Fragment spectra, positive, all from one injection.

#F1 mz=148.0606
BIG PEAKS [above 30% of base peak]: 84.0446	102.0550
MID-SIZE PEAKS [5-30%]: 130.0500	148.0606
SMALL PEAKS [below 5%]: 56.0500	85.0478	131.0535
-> C5H9NO4, seen as [M+H]+. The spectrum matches glutamic acid, NC(CCC(=O)O)C(=O)O (MSI level 2). Retention time: 0.7 min.
Peak formulas, by exact mass: 56.0500 C3H6N+ (loss of C2H4O4); 84.0446 C4H6NO+ (loss of CH2O2 + H2O); 102.0550 C4H8NO2+ (loss of CH2O2); 130.0500 C5H8NO3+ (loss of H2O); 148.0606 precursor

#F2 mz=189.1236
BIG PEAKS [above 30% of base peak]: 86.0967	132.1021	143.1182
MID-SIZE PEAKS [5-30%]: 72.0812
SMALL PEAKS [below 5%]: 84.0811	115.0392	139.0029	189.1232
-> Likely formula C8H16N2O3 ([M+H]+, ion C8H17N2O3+). Likely class: Carboxylic acids and derivatives. Estimated probability 0.96. Retention time: 1.0 min.
Peak formulas, by exact mass: 72.0812 C4H10N+ (loss of C4H7NO3); 86.0967 C5H12N+ (loss of C3H5NO3); 132.1021 C6H14NO2+ (loss of C2H3NO); 143.1182 C7H15N2O+ (loss of CH2O2); 189.1232 precursor
Ranked candidates for C8H16N2O3 [M+H]+: Gly-Ile, CCC(C)C(NC(=O)CN)C(=O)O, p=15%; Gly-Leu, CC(C)CC(NC(=O)CN)C(=O)O, p=12%; none of these, p=73%

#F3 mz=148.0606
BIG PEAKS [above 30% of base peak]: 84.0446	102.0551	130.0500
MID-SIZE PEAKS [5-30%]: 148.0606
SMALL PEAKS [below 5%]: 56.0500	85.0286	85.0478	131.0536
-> glutamic acid, C5H9NO4, [M+H]+, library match (level 2). SMILES NC(CCC(=O)O)C(=O)O. Retention time: 0.9 min.
Peak formulas, by exact mass: 56.0500 C3H6N+ (loss of C2H4O4); 84.0446 C4H6NO+ (loss of CH2O2 + H2O); 85.0286 C4H5O2+ (loss of CH5NO2); 102.0551 C4H8NO2+ (loss of CH2O2); 130.0500 C5H8NO3+ (loss of H2O); 148.0606 precursor

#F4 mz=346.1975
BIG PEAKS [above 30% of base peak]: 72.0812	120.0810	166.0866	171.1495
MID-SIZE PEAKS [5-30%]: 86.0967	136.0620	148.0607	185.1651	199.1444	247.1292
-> Likely formula C15H27N3O6 ([M+H]+, ion C15H28N3O6+). Estimated probability 0.97. Retention time: 0.9 min.
Peak formulas, by exact mass: 72.0812 C4H10N+; 86.0967 C5H12N+; 120.0810 C8H10N+; 148.0607 C5H10NO4+ (loss of C10H18N2O2); 166.0866 C9H12NO2+ (loss of C6H16N2O4); 171.1495 C9H19N2O+ (loss of C6H9NO5); 185.1651 C10H21N2O+ (loss of C5H7NO5); 199.1444 C10H19N2O2+ (loss of C5H9NO4); 247.1292 C10H19N2O5+ (loss of C5H9NO)
Ranked candidates for C15H27N3O6 [M+H]+: Val-Leu-Asp, CC(C)CC(NC(=O)C(N)C(C)C)C(=O)NC(CC(=O)O)C(=O)O, p=4%; Leu-Val-Asp, CC(C)CC(N)C(=O)NC(C(=O)NC(CC(=O)O)C(=O)O)C(C)C, p=3%; Leu-Asp-Val, CC(C)CC(N)C(=O)NC(CC(=O)O)C(=O)NC(C(=O)O)C(C)C, p=3%; none of these, p=90%

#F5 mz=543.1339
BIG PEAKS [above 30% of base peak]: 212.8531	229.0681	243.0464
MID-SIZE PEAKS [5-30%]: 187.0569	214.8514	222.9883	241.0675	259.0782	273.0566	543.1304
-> No confident match or formula. Retention time: 0.6 min.

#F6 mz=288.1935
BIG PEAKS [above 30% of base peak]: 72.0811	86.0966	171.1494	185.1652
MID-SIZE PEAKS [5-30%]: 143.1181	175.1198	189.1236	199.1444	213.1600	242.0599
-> Likely formula C13H25N3O4 ([M+H]+, ion C13H26N3O4+). Estimated probability 0.96. Retention time: 0.9 min.
Peak formulas, by exact mass: 72.0811 C4H10N+; 86.0966 C5H12N+; 143.1181 C7H15N2O+ (loss of C6H11NO3); 171.1494 C9H19N2O+ (loss of C4H7NO3); 185.1652 C10H21N2O+ (loss of C3H5NO3); 189.1236 C8H17N2O3+ (loss of C5H9NO); 199.1444 C10H19N2O2+ (loss of C3H7NO2); 213.1600 C11H21N2O2+ (loss of C2H5NO2)
Ranked candidates for C13H25N3O4 [M+H]+: Val-Val-Ala, CC(NC(=O)C(NC(=O)C(N)C(C)C)C(C)C)C(=O)O, p=27%; Val-Ala-Val, CC(NC(=O)C(N)C(C)C)C(=O)NC(C(=O)O)C(C)C, p=7%; none of these, p=66%

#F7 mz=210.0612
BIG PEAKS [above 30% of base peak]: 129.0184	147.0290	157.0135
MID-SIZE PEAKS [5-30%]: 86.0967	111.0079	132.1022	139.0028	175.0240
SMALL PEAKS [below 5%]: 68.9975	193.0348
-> C6H8O7, seen as [M+NH4]+; assigned to Citric acid, O=C(O)CC(O)(CC(=O)O)C(=O)O. Likely class: Carboxylic acids and derivatives. Estimated probability 0.93. Retention time: 0.9 min.
Peak formulas, by exact mass: 111.0079 C5H3O3+ (loss of CH9NO4); 129.0184 C5H5O4+ (loss of CH7NO3); 147.0290 C5H7O5+ (loss of CH5NO2); 157.0135 C6H5O5+ (loss of 2 H2O + NH3); 175.0240 C6H7O6+ (loss of H2O + NH3)
Ranked candidates for C6H8O7 [M+NH4]+: Citric acid, O=C(O)CC(O)(CC(=O)O)C(=O)O, p=93%; none of these, p=7%

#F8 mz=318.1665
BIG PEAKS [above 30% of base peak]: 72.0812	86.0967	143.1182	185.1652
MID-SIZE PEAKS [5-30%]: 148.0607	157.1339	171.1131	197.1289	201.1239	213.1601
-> Likely formula C13H23N3O6 ([M+H]+, ion C13H24N3O6+). Estimated probability 0.98. Retention time: 1.0 min.
Peak formulas, by exact mass: 72.0812 C4H10N+; 86.0967 C5H12N+; 143.1182 C7H15N2O+ (loss of C6H9NO5); 148.0607 C5H10NO4+ (loss of C8H14N2O2); 157.1339 C8H17N2O+ (loss of C5H7NO5); 171.1131 C8H15N2O2+ (loss of C5H9NO4); 185.1652 C10H21N2O+ (loss of C3H3NO5); 197.1289 C10H17N2O2+ (loss of C3H7NO4); 201.1239 C9H17N2O3+ (loss of C4H7NO3); 213.1601 C11H21N2O2+ (loss of C2H3NO4)

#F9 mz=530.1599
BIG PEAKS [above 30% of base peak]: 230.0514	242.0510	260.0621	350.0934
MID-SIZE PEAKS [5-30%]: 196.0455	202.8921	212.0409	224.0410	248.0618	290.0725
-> No confident match or formula. Retention time: 0.6 min.

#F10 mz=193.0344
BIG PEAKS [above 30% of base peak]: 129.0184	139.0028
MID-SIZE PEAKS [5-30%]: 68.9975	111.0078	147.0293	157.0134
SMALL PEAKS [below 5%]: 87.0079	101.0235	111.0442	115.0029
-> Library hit: Citric acid; C6H8O7; [M+H]+; O=C(O)CC(O)(CC(=O)O)C(=O)O. Retention time: 0.8 min.
Peak formulas, by exact mass: 68.9975 C3HO2+ (loss of C3H8O5); 111.0078 C5H3O3+ (loss of CH6O4); 115.0029 C4H3O4+ (loss of C2H6O3); 129.0184 C5H5O4+ (loss of CH2O2 + H2O); 147.0293 C5H7O5+ (loss of CH2O2); 157.0134 C6H5O5+ (loss of 2 H2O)

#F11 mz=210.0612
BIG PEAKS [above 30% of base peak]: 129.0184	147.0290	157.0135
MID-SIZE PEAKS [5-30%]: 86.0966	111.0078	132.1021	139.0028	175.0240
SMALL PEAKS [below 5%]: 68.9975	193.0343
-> Ion formula C6H12NO7+; adduct and structure open. Estimated probability 1.00. Retention time: 0.8 min.
Peak formulas, by exact mass: 111.0078 C5H3O3+ (loss of CH9NO4); 129.0184 C5H5O4+ (loss of CH7NO3); 147.0290 C5H7O5+ (loss of CH5NO2); 157.0135 C6H5O5+ (loss of 2 H2O + NH3); 175.0240 C6H7O6+ (loss of H2O + NH3)

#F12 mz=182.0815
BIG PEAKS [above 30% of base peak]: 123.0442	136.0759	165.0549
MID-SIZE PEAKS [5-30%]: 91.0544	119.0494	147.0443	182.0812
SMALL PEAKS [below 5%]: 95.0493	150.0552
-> [M+H]+, C9H11NO3, NC(Cc1ccc(O)cc1)C(=O)O, Tyrosine [level 2]. Retention time: 1.0 min.
Peak formulas, by exact mass: 91.0544 C7H7+ (loss of C2H5NO3); 95.0493 C6H7O+ (loss of C3H5NO2); 119.0494 C8H7O+ (loss of CH5NO2); 123.0442 C7H7O2+ (loss of C2H5NO); 136.0759 C8H10NO+ (loss of CH2O2); 147.0443 C9H7O2+ (loss of H2O + NH3); 165.0549 C9H9O3+ (loss of NH3); 182.0812 precursor

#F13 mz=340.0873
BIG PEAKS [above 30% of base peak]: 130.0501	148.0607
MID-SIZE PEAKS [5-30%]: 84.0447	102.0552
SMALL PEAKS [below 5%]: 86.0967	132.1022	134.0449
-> Precursor ion composition C11H18NO11+; no structure assigned. Retention time: 0.7 min.
Peak formulas, by exact mass: 84.0447 C4H6NO+; 102.0552 C4H8NO2+; 130.0501 C5H8NO3+; 148.0607 C5H10NO4+ (loss of C6H8O7)

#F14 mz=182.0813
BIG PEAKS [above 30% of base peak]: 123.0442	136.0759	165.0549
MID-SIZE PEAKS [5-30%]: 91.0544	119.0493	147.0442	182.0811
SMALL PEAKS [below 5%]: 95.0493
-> [M+H]+ of Tyrosine (C9H11NO3); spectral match. NC(Cc1ccc(O)cc1)C(=O)O. Retention time: 0.8 min.
Peak formulas, by exact mass: 91.0544 C7H7+ (loss of C2H5NO3); 95.0493 C6H7O+ (loss of C3H5NO2); 119.0493 C8H7O+ (loss of CH5NO2); 123.0442 C7H7O2+ (loss of C2H5NO); 136.0759 C8H10NO+ (loss of CH2O2); 147.0442 C9H7O2+ (loss of H2O + NH3); 165.0549 C9H9O3+ (loss of NH3); 182.0811 precursor

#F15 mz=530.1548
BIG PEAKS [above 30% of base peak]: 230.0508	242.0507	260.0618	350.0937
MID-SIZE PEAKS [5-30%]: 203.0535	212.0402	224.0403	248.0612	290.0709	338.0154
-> No annotation. Retention time: 0.7 min.

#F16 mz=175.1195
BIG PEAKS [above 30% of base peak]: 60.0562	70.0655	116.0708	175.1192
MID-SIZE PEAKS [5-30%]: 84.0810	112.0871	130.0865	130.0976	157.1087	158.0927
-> Putatively Arginine (C6H14N4O2, [M+H]+): N(CCCC(N)C(=O)O)C(=N)N. Retention time: 0.6 min.
Peak formulas, by exact mass: 70.0655 C4H8N+ (loss of C2H7N3O2); 112.0871 C5H10N3+ (loss of CH5NO2); 116.0708 C5H10NO2+ (*CCCC(N)C(=O)O); 130.0976 C5H12N3O+ (loss of CH3NO); 157.1087 C6H13N4O+ (loss of H2O); 158.0927 C6H12N3O2+ (loss of NH3); 175.1192 precursor

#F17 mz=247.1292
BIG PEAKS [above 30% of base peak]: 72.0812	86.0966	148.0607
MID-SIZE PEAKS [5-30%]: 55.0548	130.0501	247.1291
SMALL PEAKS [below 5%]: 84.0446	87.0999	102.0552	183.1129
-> Tentative: Val-Glu (C10H18N2O5, [M+H]+), CC(C)C(N)C(=O)NC(CCC(=O)O)C(=O)O, or a close isomer. Retention time: 0.8 min.
Peak formulas, by exact mass: 55.0548 C4H7+ (loss of C6H12N2O5); 72.0812 C4H10N+ (loss of C6H9NO5); 84.0446 C4H6NO+ (loss of C6H13NO4); 102.0552 C4H8NO2+ (loss of C6H11NO3); 130.0501 C5H8NO3+ (loss of C5H11NO2); 148.0607 C5H10NO4+ (loss of C5H9NO); 247.1291 precursor

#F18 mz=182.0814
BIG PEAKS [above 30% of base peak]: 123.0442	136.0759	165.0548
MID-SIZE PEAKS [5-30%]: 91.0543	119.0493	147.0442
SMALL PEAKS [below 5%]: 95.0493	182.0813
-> C9H11NO3, seen as [M+H]+. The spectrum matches Tyrosine, NC(Cc1ccc(O)cc1)C(=O)O (MSI level 2). Retention time: 0.9 min.
Peak formulas, by exact mass: 91.0543 C7H7+ (loss of C2H5NO3); 95.0493 C6H7O+ (loss of C3H5NO2); 119.0493 C8H7O+ (loss of CH5NO2); 123.0442 C7H7O2+ (loss of C2H5NO); 136.0759 C8H10NO+ (loss of CH2O2); 147.0442 C9H7O2+ (loss of H2O + NH3); 165.0548 C9H9O3+ (loss of NH3); 182.0813 precursor

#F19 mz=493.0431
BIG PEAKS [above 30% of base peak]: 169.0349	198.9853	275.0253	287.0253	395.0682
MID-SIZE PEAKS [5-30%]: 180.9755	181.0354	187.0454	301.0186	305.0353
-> No annotation. Retention time: 0.8 min.

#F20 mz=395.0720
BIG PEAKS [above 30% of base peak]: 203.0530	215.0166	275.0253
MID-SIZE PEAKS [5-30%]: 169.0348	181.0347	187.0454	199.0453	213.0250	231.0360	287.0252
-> No annotation. Retention time: 0.8 min.

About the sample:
Acquired on: Q Exactive
This injection: material: Tomato; extract: methanol-water 1:1; method: reverse phase C18, positive ESI, Q Exactive
Dataset: Burger ingredients common human diet
Keywords: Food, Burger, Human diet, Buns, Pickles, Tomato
